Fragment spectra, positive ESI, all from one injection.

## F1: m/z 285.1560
70.0655; 14 (C4H8N+) | 72.0811; 4 (C4H10N+) | 84.0810; 6 (C5H10N+) | 85.0285; 5 (C4H5O2+) | 86.0966; 5 (C5H12N+) | 97.0285; 6 (C5H5O2+) | 100.0758; 7 (C5H10NO+) | 112.0759; 4 (C6H10NO+) | 114.0665; 8 (C4H8N3O+) | 116.0708; 5 (C5H10NO2+) | 124.0872; 20 (C6H10N3+) | 125.0710; 4 (C6H9N2O+) | 128.0709; 4 (C6H10NO2+) | 130.0867; 5 (C6H12NO2+) | 143.0706; 5 (C7H11O3+) | 197.1290; 5 (C10H17N2O2+) | 267.1897; 4 | 285.1562; 100 (precursor)
Annotation?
Tentative composition C12H21N4O4+. Elutes at 37 s.

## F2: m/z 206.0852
55.0183; 14 (C3H3O+) | 58.0657; 7 (C3H8N+) | 87.0265; 7 (C4H7S+) | 89.0058; 7 (C3H5OS+) | 100.0757; 100 (C5H10NO+) | 101.0421; 27 (C5H9S+) | 116.0531; 26 (C5H10NS+) | 129.0371; 93 (C6H9OS+) | 130.0408; 5 | 134.0638; 5 (C5H12NOS+) | 146.0638; 100 (C6H12NOS+) | 147.0477; 34 (C6H11O2S+) | 147.0670; 6 | 147.0809; 6 | 162.0550; 13 | 180.0519; 13 | 184.9698; 14 | 188.0740; 21 (C8H14NO2S+)
What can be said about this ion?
Ion C8H16NO3S+, likely [M+H]+ of C8H15NO3S; structure open. Class: Carboxylic acids and derivatives. Elutes at 83 s.
Possible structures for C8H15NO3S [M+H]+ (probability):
  3-[(2R)-2-acetamidopropyl]sulfanylpropanoic acid, CC(=O)NC(C)CSCCC(=O)O 0.12
  3-(3-acetamidopropylsulfanyl)propanoic acid, CC(=O)NCCCSCCC(=O)O 0.08
  none of these 0.80

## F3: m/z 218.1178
86.0966; 16 (C5H12N+) | 91.0543; 9 (C7H7+) | 119.0858; 7 (C9H11+) | 130.0504; 9 | 140.1079; 8 | 143.0859; 8 (C11H11+) | 151.1496; 8 | 156.0811; 22 (C11H10N+) | 156.1018; 9 | 158.0964; 35 (C11H12N+) | 158.1175; 8 | 176.9718; 7 | 182.0969; 10 (C13H12N+) | 183.1021; 18 | 194.9444; 7 | 200.1078; 17 (C13H14NO+) | 200.1291; 12 | 218.1177; 100 (precursor)
Identity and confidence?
The ion is C13H16NO2+. Elutes at 99 s.

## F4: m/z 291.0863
68.9974; 5 (C3HO2+) | 72.0812; 5 | 75.0485; 3 | 98.9484; 4 | 111.0078; 100 (C5H3O3+) | 111.0445; 4 (C6H7O2+) | 115.8694; 4 | 161.0598; 14 (C10H9O2+) | 172.2147; 4 | 185.0600; 7 (C12H9O2+) | 189.0549; 28 (C11H9O3+) | 227.0700; 8 (C14H11O3+) | 231.0656; 11 (C13H11O4+) | 232.8421; 4 | 273.0758; 58 (C15H13O5+) | 274.0793; 12 | 291.0862; 9 (precursor)
What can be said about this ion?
Ion C15H15O6+, likely [M+H]+ of C15H14O6; structure open. Elutes at 70 s.

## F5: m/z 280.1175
86.0966; 15 (C5H12N+) | 101.0599; 18 (C5H9O2+) | 120.0812; 22 (C8H10N+) | 136.0765; 12 (C8H10NO+) | 149.0239; 29 (C8H5O3+) | 176.1073; 60 (C11H14NO+) | 181.0975; 15 | 188.1074; 12 (C12H14NO+) | 204.1023; 98 (C12H14NO2+) | 205.1059; 15 | 206.1183; 22 (C12H16NO2+) | 216.1023; 19 (C13H14NO2+) | 222.1130; 19 (C12H16NO3+) | 234.1125; 100 (C13H16NO3+) | 235.1161; 14 | 252.1232; 36 (C13H18NO4+) | 262.1077; 22 (C14H16NO4+) | 280.1185; 28 (precursor)
Identity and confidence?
Tentative composition C14H18NO5+. Elutes at 54 s.

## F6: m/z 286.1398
70.0654; 18 (C4H8N+) | 72.0811; 15 (C4H10N+) | 84.0809; 10 (C5H10N+) | 86.0965; 6 (C5H12N+) | 100.0758; 7 (C5H10NO+) | 101.0598; 10 (C5H9O2+) | 112.0759; 10 (C6H10NO+) | 116.0709; 8 (C5H10NO2+) | 130.0866; 8 (C6H12NO2+) | 142.0867; 7 (C7H12NO2+) | 144.1022; 9 (C7H14NO2+) | 153.0409; 8 | 168.0770; 11 (C7H10N3O2+) | 187.1082; 9 (C8H15N2O3+) | 200.1035; 13 (C8H14N3O3+) | 250.1187; 8 (C12H16N3O3+) | 268.1293; 11 (C12H18N3O4+) | 286.1400; 100 (precursor)
Best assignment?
Tentative composition C12H20N3O5+. Elutes at 27 s.

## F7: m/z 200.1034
70.0654; 12 (C4H8N+) | 84.0445; 13 (C4H6NO+) | 84.0809; 100 (C5H10N+) | 86.0965; 8 (C5H12N+) | 87.0441; 14 (C4H7O2+) | 112.0758; 11 (C6H10NO+) | 114.0663; 30 (C4H8N3O+) | 136.0872; 7 (C7H10N3+) | 142.0501; 8 (C6H8NO3+) | 154.0868; 7 | 154.0976; 22 (C7H12N3O+) | 156.0656; 18 (C7H10NO3+) | 181.0974; 9 | 182.0815; 7 | 182.0927; 36 (C8H12N3O2+) | 183.0404; 19 | 184.0607; 8 | 200.1033; 82 (precursor)
What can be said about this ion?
Tentative composition C8H14N3O3+. Elutes at 22 s.

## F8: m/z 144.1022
72.0811; 3 | 84.9598; 20 | 98.0965; 11 (C6H12N+) | 100.1121; 9 (C6H14N+) | 102.9703; 3 | 114.1153; 9 | 121.9663; 2 | 122.0194; 5 | 126.0916; 100 (C7H12NO+) | 127.0949; 9 | 144.1022; 76 (precursor)
Annotation?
The ion is C7H14NO2+. Elutes at 36 s.

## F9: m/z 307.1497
70.0654; 23 (C4H8N+) | 72.0810; 18 (C4H10N+) | 81.0336; 13 (C5H5O+) | 84.0809; 100 (C5H10N+) | 86.0965; 15 (C5H12N+) | 97.0285; 9 (C5H5O2+) | 118.0864; 20 (C5H12NO2+) | 127.0391; 14 (C6H7O3+) | 130.0865; 54 (C6H12NO2+) | 159.1129; 30 (C7H15N2O2+) | 172.0968; 12 (C8H14NO3+) | 195.0746; 16 | 235.1286; 12 (C9H19N2O5+) | 261.1442; 9 (C11H21N2O5+) | 278.1107; 13 | 289.1387; 16 (C12H21N2O6+) | 290.1237; 10 (C12H20NO7+) | 307.1483; 13 (precursor)
Identity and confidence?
Ion C12H23N2O7+, likely [M+H]+ of C12H22N2O7; structure open. Class: Carboxylic acids and derivatives. Elutes at 20 s.

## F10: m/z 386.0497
70.0654; 6 (C4H8N+) | 155.0386; 24 (C5H7N4S+) | 188.9766; 25 (C3H6N2NaO2S2+) | 198.0314; 5 (C5H9N3NaO2S+) | 211.0085; 8 | 218.9665; 4 (C7H4N2NaOS2+) | 222.0124; 5 | 239.0398; 13 (C7H12N4NaS2+) | 241.0372; 5 | 262.7726; 4 | 265.0555; 15 (C9H14N4NaS2+) | 266.0580; 5 | 281.0616; 16 (C8H14N6NaS2+) | 307.0768; 100 (C10H16N6NaS2+) | 308.0806; 9 | 325.9812; 4 (C8H9N5NaO2S3+) | 344.0276; 7 (C9H15N5NaO2S3+) | 386.0498; 40 (precursor)
Annotation?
Ion C10H17N7NaO2S3+, likely [M+Na]+ of C10H17N7O2S3; structure open. Elutes at 89 s.
Possible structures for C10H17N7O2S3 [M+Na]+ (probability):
  CC1N=C(CCSCc2csc(N=C(N)N)n2)NS(=O)(=O)N1 0.32
  none of these 0.68

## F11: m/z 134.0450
60.0448; 3 | 61.0111; 5 | 74.0239; 100 (C2H4NO2+) | 75.0272; 3 | 87.0264; 7 | 87.0999; 2 | 88.0393; 70 (C3H6NO2+) | 89.0427; 2 | 116.0344; 9 (C4H6NO3+) | 116.0708; 3 | 134.0450; 7 (precursor)
Best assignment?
[M+H]+ of C4H7NO4: Aspartic acid, NC(CC(=O)O)C(=O)O. Class: Carboxylic acids and derivatives. Elutes at 18 s.
Possible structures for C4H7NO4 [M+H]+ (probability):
  Aspartic acid, NC(CC(=O)O)C(=O)O 0.96
  none of these 0.04

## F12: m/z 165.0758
55.0547; 12 (C4H7+) | 59.0496; 100 (C3H7O+) | 61.0288; 60 (C2H5O2+) | 71.0130; 4 (C3H3O2+) | 71.0494; 6 (C4H7O+) | 73.0650; 10 (C4H9O+) | 74.0239; 9 | 83.0492; 18 (C5H7O+) | 84.9598; 21 | 89.0234; 10 (C3H5O3+) | 95.0492; 11 | 101.0598; 63 (C5H9O2+) | 119.0493; 16 | 120.0810; 8 | 123.0442; 44 | 147.0437; 8 | 147.0806; 7 | 148.0395; 22
What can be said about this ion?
Ion C6H13O5+, likely [M+H]+ of C6H12O5; structure open. Elutes at 23 s.

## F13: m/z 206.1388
60.0448; 82 (C2H6NO+) | 70.0654; 29 (C4H8N+) | 72.0810; 59 (C4H10N+) | 84.0808; 26 (C5H10N+) | 86.0601; 56 (C4H8NO+) | 93.0699; 33 (C7H9+) | 98.0600; 39 (C5H8NO+) | 101.0598; 22 (C5H9O2+) | 118.0864; 65 (C5H12NO2+) | 130.0866; 32 (C6H12NO2+) | 144.0657; 71 (C6H10NO3+) | 159.1129; 47 | 160.0426; 35 | 160.1331; 25 (C8H18NO2+) | 173.0268; 41 | 188.0919; 24 | 188.1285; 22 (C9H18NO3+) | 206.1387; 100 (precursor)
What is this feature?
Ion C9H20NO4+, likely [M+H]+ of C9H19NO4; structure open. Elutes at 20 s.
Possible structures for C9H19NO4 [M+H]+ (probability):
  CC(C)CC(NC(C)C(O)O)C(=O)O 0.22
  CC(C)C(NC(C)(CO)CO)C(=O)O 0.21
  2-[(1,3-dihydroxy-2-methylpropan-2-yl)amino]pentanoic acid, CCCC(NC(C)(CO)CO)C(=O)O 0.04
  none of these 0.53

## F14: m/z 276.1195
70.0654; 11 (C4H8N+) | 84.0445; 15 (C4H6NO+) | 84.0809; 48 (C5H10N+) | 114.0664; 15 (C4H8N3O+) | 125.0712; 19 (C6H9N2O+) | 126.0551; 14 (C6H8NO2+) | 130.0501; 15 (C5H8NO3+) | 130.0866; 18 (C6H12NO2+) | 138.0553; 34 (C7H8NO2+) | 144.0658; 12 (C6H10NO3+) | 148.0607; 10 (C5H10NO4+) | 156.0591; 21 | 168.0657; 8 (C8H10NO3+) | 213.1236; 12 | 231.1338; 13 | 258.1083; 15 (C10H16N3O5+) | 258.1334; 18 | 276.1192; 100 (precursor)
Which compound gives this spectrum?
Ion C10H18N3O6+, likely [M+H]+ of C10H17N3O6; structure open. Elutes at 19 s.

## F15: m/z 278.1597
59.0496; 25 (C3H7O+) | 70.0654; 100 (C4H8N+) | 72.0811; 15 (C4H10N+) | 74.0603; 17 (C3H8NO+) | 84.0808; 16 (C5H10N+) | 85.0285; 29 (C4H5O2+) | 86.0965; 24 (C5H12N+) | 97.0285; 28 (C5H5O2+) | 100.0757; 16 (C5H10NO+) | 101.0598; 24 (C5H9O2+) | 113.0598; 28 (C6H9O2+) | 143.0706; 15 (C7H11O3+) | 149.0235; 18 (C8H5O3+) | 214.1076; 15 (C10H16NO4+) | 214.1442; 47 (C11H20NO3+) | 215.1390; 31 | 242.1386; 30 (C12H20NO4+) | 260.1492; 45 (C12H22NO5+)
Identity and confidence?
The ion is C12H24NO6+. Elutes at 33 s.

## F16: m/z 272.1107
70.0654; 74 (C4H8N+) | 72.0811; 18 (C4H10N+) | 84.0809; 18 (C5H10N+) | 86.0965; 16 (C5H12N+) | 100.0757; 19 (C5H10NO+) | 101.0599; 11 (C5H9O2+) | 116.0707; 10 (C5H10NO2+) | 127.0392; 12 (C6H7O3+) | 127.0868; 60 | 128.0708; 10 (C6H10NO2+) | 130.0865; 14 (C6H12NO2+) | 140.0820; 14 | 155.0816; 35 | 158.0925; 35 | 180.1134; 12 | 215.1393; 13 | 255.1337; 10 | 272.1105; 100 (precursor)
Best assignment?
The ion is C10H19NNaO6+. Another ion of the same compound would help confirm this. Elutes at 28 s.

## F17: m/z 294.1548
86.0965; 75 (C5H12N+) | 88.0393; 9 (C3H6NO2+) | 97.0285; 5 (C5H5O2+) | 126.0552; 14 (C6H8NO2+) | 132.1022; 100 (C6H14NO2+) | 138.0553; 51 (C7H8NO2+) | 144.0658; 11 (C6H10NO3+) | 144.1021; 6 (C7H14NO2+) | 168.0656; 11 | 186.0764; 9 | 210.1127; 10 (C11H16NO3+) | 212.1283; 7 (C11H18NO3+) | 230.1387; 32 (C11H20NO4+) | 248.1493; 9 (C11H22NO5+) | 258.1336; 32 (C12H20NO5+) | 259.1372; 5 | 276.1442; 59 (C12H22NO6+) | 277.1475; 8
What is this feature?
Ion C12H24NO7+, likely [M+H]+ of C12H23NO7; structure open. Elutes at 22 s.

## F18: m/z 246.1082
70.0654; 7 (C4H8N+) | 72.0810; 13 (C4H10N+) | 84.0809; 10 (C5H10N+) | 86.0965; 6 (C5H12N+) | 90.0549; 5 (C3H8NO2+) | 114.0663; 3 (C4H8N3O+) | 129.1024; 2 (C6H13N2O+) | 130.0502; 3 (C5H8NO3+) | 130.0865; 4 (C6H12NO2+) | 132.0770; 22 (C4H10N3O2+) | 140.0821; 4 (C6H10N3O+) | 148.0606; 4 (C5H10NO4+) | 158.0812; 2 (C7H12NO3+) | 184.0719; 4 (C7H10N3O3+) | 186.0876; 23 (C7H12N3O3+) | 228.0975; 7 (C9H14N3O4+) | 229.1546; 3 | 246.1084; 100 (precursor)
Identity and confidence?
The ion is C9H16N3O5+. Elutes at 16 s.

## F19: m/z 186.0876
70.0654; 15 (C4H8N+) | 72.0446; 3 (C3H6NO+) | 72.0810; 4 (C4H10N+) | 87.0553; 6 (C3H7N2O+) | 100.0757; 1 (C5H10NO+) | 112.0869; 1 (C5H10N3+) | 114.0663; 6 (C4H8N3O+) | 115.0503; 6 (C4H7N2O2+) | 116.0707; 10 (C5H10NO2+) | 126.0915; 3 | 128.0707; 2 (C6H10NO2+) | 140.0821; 13 (C6H10N3O+) | 142.0864; 2 | 158.0924; 8 (C6H12N3O2+) | 165.0068; 2 | 168.0768; 5 (C7H10N3O2+) | 168.1020; 3 | 186.0876; 100 (precursor)
What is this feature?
Tentative composition C7H12N3O3+. Elutes at 17 s.

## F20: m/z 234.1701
55.0547; 6 (C4H7+) | 59.0495; 2 (C3H7O+) | 70.0654; 2 (C4H8N+) | 83.0492; 3 (C5H7O+) | 86.0965; 9 (C5H12N+) | 87.0998; 2 | 95.0604; 3 | 98.0965; 18 (C6H12N+) | 101.0598; 15 (C5H9O2+) | 116.1071; 20 (C6H14NO+) | 117.1105; 1 | 134.1178; 8 (C6H16NO2+) | 140.1073; 2 (C8H14NO+) | 162.1026; 5 | 198.1493; 2 (C11H20NO2+) | 216.1594; 29 (C11H22NO3+) | 217.1630; 4 | 234.1700; 100 (precursor)
Annotation?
Ion C11H24NO4+, likely [M+H]+ of C11H23NO4; structure open. Elutes at 21 s.
Possible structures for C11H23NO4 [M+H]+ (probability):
  CC(O)CN(CCCCC(=O)O)CC(C)O (in silico) 0.11
  none of these 0.89

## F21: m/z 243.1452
70.0654; 6 (C4H8N+) | 72.0447; 3 (C3H6NO+) | 84.0809; 4 (C5H10N+) | 86.0600; 2 (C4H8NO+) | 86.0965; 3 (C5H12N+) | 87.0441; 5 (C4H7O2+) | 101.0597; 3 (C5H9O2+) | 116.0707; 2 (C5H10NO2+) | 128.0708; 5 (C6H10NO2+) | 146.0925; 11 (C5H12N3O2+) | 157.1085; 3 (C6H13N4O+) | 158.0923; 6 (C6H12N3O2+) | 175.1192; 2 (C6H15N4O2+) | 186.1127; 3 (C9H16NO3+) | 225.1346; 4 (C10H17N4O2+) | 226.1073; 2 | 226.1186; 3 (C10H16N3O3+) | 243.1451; 100 (precursor)
What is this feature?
Ion C10H19N4O3+, likely [M+H]+ of C10H18N4O3; structure open. Elutes at 26 s.

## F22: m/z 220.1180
55.0547; 7 (C4H7+) | 72.0810; 7 (C4H10N+) | 84.0809; 19 (C5H10N+) | 100.0757; 36 (C5H10NO+) | 101.0598; 18 (C5H9O2+) | 102.0551; 10 (C4H8NO2+) | 112.0758; 36 (C6H10NO+) | 130.0866; 10 (C6H12NO2+) | 138.0918; 9 (C8H12NO+) | 156.1020; 100 (C8H14NO2+) | 157.1053; 8 | 174.1127; 31 (C8H16NO3+) | 175.0867; 5 | 184.0972; 16 (C9H14NO3+) | 192.1233; 5 (C8H18NO4+) | 202.1078; 48 (C9H16NO4+) | 203.0818; 5 | 203.1113; 6
Annotation?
Ion C9H18NO5+, likely [M+H]+ of C9H17NO5; structure open. Elutes at 27 s.

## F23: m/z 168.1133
81.0449; 62 (C4H5N2+) | 84.0445; 5 (C4H6NO+) | 89.0597; 7 | 109.0650; 4 (C7H9O+) | 109.0762; 5 (C6H9N2+) | 122.0715; 64 (C6H8N3+) | 123.0554; 4 (C6H7N2O+) | 123.0748; 5 | 123.0794; 11 (C6H9N3+•) | 124.0758; 3 (C7H10NO+) | 125.0712; 7 (C6H9N2O+) | 140.0822; 8 (C6H10N3O+) | 144.9977; 6 | 150.0551; 4 | 151.0868; 10 (C8H11N2O+) | 151.0963; 4 | 152.0707; 10 | 168.1132; 100 (precursor)
Which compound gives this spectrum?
Ion C8H14N3O+, likely [M+H]+ of C8H13N3O; structure open. Elutes at 24 s.
Possible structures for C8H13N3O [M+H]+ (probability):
  5-(ethoxymethyl)-2-methylpyrimidin-4-amine, CCOCc1cnc(C)nc1N 0.33
  none of these 0.67

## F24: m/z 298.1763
70.0655; 54 (C4H8N+) | 81.0449; 16 (C4H5N2+) | 84.0809; 6 (C5H10N+) | 86.0966; 16 (C5H12N+) | 101.0600; 9 (C5H9O2+) | 107.0605; 18 (C6H7N2+) | 124.0872; 18 (C6H10N3+) | 125.0712; 27 (C6H9N2O+) | 142.0977; 21 (C6H12N3O+) | 154.0978; 6 (C7H12N3O+) | 182.0930; 11 (C8H12N3O2+) | 183.1500; 8 (C10H19N2O+) | 187.1081; 81 (C8H15N2O3+) | 200.1037; 6 (C8H14N3O3+) | 262.1556; 7 (C14H20N3O2+) | 280.1656; 100 (C14H22N3O3+) | 281.1694; 13 | 298.1763; 69 (precursor)
Identity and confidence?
Ion C14H24N3O4+, likely [M+H]+ of C14H23N3O4; structure open. Class: Fatty Acyls. Elutes at 44 s.
Possible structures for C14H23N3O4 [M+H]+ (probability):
  O=C(O)CCCCCCC(=O)NC(CO)Cc1cnc[nH]1 (in silico) 0.20
  none of these 0.80

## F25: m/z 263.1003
70.0654; 15 (C4H8N+) | 72.0810; 32 (C4H10N+) | 84.0810; 5 (C5H10N+) | 116.0707; 100 (C5H10NO2+) | 120.0810; 77 (C8H10N+) | 121.0845; 6 | 122.0715; 17 | 160.0758; 39 (C10H10NO+) | 166.0866; 4 (C9H12NO2+) | 170.0810; 4 (C8H12NO3+) | 175.0867; 5 (C10H11N2O+) | 203.0818; 5 (C11H11N2O2+) | 219.1126; 19 | 245.0896; 45 (C11H14N2NaO3+) | 245.1287; 12 | 246.0937; 4 | 247.0715; 5 | 263.1002; 38 (precursor)
Best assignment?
The ion is C11H16N2NaO4+. Another ion of the same compound would help confirm this. Elutes at 121 s.

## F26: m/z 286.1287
101.0598; 16 (C5H9O2+) | 127.0867; 10 | 134.0968; 8 (C9H12N+) | 146.0924; 24 | 162.0915; 18 (C10H12NO+) | 176.1072; 96 (C11H14NO+) | 177.1106; 11 | 180.1023; 20 (C10H14NO2+) | 192.1022; 57 (C11H14NO2+) | 204.1022; 100 (C12H14NO2+) | 205.1056; 13 | 208.8834; 8 | 210.1129; 20 (C11H16NO3+) | 222.1125; 61 (C12H16NO3+) | 238.1076; 12 (C12H16NO4+) | 240.1227; 21 (C12H18NO4+) | 241.0820; 9 | 264.8731; 11
What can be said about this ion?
Ion C13H20NO6+, likely [M+H]+ of C13H19NO6; structure open. Elutes at 70 s.

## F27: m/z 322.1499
70.0654; 8 (C4H8N+) | 81.0336; 3 | 84.0445; 6 (C4H6NO+) | 84.0809; 6 (C5H10N+) | 86.0964; 4 (C5H12N+) | 96.0444; 4 | 98.0600; 7 (C5H8NO+) | 109.0285; 3 | 126.0552; 15 (C6H8NO2+) | 127.0391; 2 | 136.0760; 2 | 138.0553; 100 (C7H8NO2+) | 139.0586; 7 | 144.0657; 16 (C6H10NO3+) | 168.0657; 21 (C8H10NO3+) | 169.0688; 3 | 186.0764; 20 (C8H12NO4+) | 276.1080; 10 (C11H18NO7+)
What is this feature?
Ion C13H24NO8+, likely [M+H]+ of C13H23NO8; structure open. Class: Organooxygen compounds. Elutes at 29 s.
Possible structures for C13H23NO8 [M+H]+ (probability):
  COC(=O)C(C)OC1C(O)C(CO)OC(OC)C1NC(C)=O 0.30
  CC(=O)NC1C(OCCCCC(=O)O)OC(CO)C(O)C1O 0.03
  none of these 0.67

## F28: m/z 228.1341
70.0654; 17 (C4H8N+) | 72.0810; 5 (C4H10N+) | 84.0809; 6 (C5H10N+) | 86.0966; 7 (C5H12N+) | 98.0600; 3 (C5H8NO+) | 101.0599; 3 (C5H9O2+) | 110.0602; 3 (C6H8NO+) | 112.0759; 5 (C6H10NO+) | 140.0710; 3 (C7H10NO2+) | 166.0863; 4 (C9H12NO2+) | 188.1033; 11 (C7H14N3O3+) | 192.1135; 10 (C10H14N3O+) | 210.1127; 8 | 210.1239; 21 (C10H16N3O2+) | 211.1077; 3 (C10H15N2O3+) | 211.1271; 3 | 212.0920; 3 | 228.1343; 100 (precursor)
What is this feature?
The ion is C10H18N3O3+. Elutes at 32 s.
Possible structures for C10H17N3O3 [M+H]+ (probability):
  CC(O)CNC(Cc1cncn1C)C(=O)O 0.16
  CC(CO)NC(Cc1cncn1C)C(=O)O 0.08
  none of these 0.76

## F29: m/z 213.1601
55.0548; 10 (C4H7+) | 70.0654; 56 (C4H8N+) | 71.0496; 11 (C4H7O+) | 72.0812; 7 (C4H10N+) | 83.0495; 6 (C5H7O+) | 83.0857; 18 (C6H11+) | 86.0966; 12 (C5H12N+) | 88.0758; 100 (C4H10NO+) | 100.0759; 17 (C5H10NO+) | 109.0652; 6 (C7H9O+) | 126.0916; 34 (C7H12NO+) | 150.0917; 9 (C9H12NO+) | 167.0816; 7 | 168.1026; 11 (C9H14NO2+) | 196.0974; 29 | 196.1337; 66 (C11H18NO2+) | 197.1371; 9 | 213.1598; 25 (precursor)
Which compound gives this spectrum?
The ion is C11H21N2O2+. Elutes at 50 s.

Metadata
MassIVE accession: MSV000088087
